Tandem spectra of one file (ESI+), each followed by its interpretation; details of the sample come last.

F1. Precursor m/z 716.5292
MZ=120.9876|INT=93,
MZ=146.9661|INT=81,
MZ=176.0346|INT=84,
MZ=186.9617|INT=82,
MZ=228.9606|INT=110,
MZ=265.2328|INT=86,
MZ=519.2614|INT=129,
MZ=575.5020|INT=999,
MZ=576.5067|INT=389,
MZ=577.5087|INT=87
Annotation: Likely formula C39H74NO8P ([M+H]+, ion C39H75NO8P+). (p = 0.96). Eluted at 340 s.
Assigned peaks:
  176.0346 C9H6NO3+
  575.5020 C37H67O4+ (loss of C2H8NO4P)

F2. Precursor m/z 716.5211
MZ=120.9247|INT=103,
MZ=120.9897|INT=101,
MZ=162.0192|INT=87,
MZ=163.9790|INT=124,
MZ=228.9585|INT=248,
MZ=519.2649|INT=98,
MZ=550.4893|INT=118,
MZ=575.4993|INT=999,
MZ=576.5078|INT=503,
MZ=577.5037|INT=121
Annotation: Level 3: PE 34:2 | C39H74NO8P | [M+H]+. Eluted at 342 s.
Assigned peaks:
  575.4993 C37H67O4+ (loss of C2H8NO4P)
  576.5078 C33H71NO4P+ (loss of C6H4O4)

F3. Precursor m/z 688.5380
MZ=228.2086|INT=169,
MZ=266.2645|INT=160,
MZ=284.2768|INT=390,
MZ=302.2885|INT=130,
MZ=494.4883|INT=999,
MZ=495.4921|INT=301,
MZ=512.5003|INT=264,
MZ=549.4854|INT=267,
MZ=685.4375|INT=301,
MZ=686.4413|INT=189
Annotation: Likely formula C38H73NO9 ([M+H]+, ion C38H74NO9+). Class: Sphingolipids. (p = 0.97). Eluted at 415 s.
Assigned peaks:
  512.5003 C32H66NO3+ (loss of C6H8O6)
  549.4854 C35H65O4+ (loss of C3H9NO5)
Candidates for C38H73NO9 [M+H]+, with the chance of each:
  0.48 alpha-glucuronyl ceramide, CCCCCCCCCCCCCCCC(O)C(COC1OC(C(=O)O)C(O)C(O)C1O)NC(=O)CCCCCCCCCCCCC
  0.22 CCCCCCCCCCCCCCCC(=O)NC(COC1OC(C(=O)O)C(O)C(O)C1O)C(O)CCCCCCCCCCCCC
  0.30 other

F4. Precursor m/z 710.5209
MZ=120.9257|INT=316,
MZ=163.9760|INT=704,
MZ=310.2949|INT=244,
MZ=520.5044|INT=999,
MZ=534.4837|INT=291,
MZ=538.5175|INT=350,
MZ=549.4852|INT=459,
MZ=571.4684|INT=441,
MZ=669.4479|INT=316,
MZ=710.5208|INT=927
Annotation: Likely formula C38H73NO9 ([M+Na]+, ion C38H73NNaO9+). Class: Sphingolipids. Another ion of the same compound would help confirm this. (p = 0.91). Eluted at 417 s.
Assigned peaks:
  534.4837 C32H65NNaO3+ (loss of C6H8O6)
  538.5175 C34H68NO3+ (loss of C4H5NaO6)
  710.5208 C38H73NNaO9+ (precursor)

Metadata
Species: Xenorhabdus hominickii
Mass spectrometer: impact HD
Sample metadata: setting: growth temperature 28 C; extract: water; medium: DSMZ medium 535; strain: DSM 17903
Dataset: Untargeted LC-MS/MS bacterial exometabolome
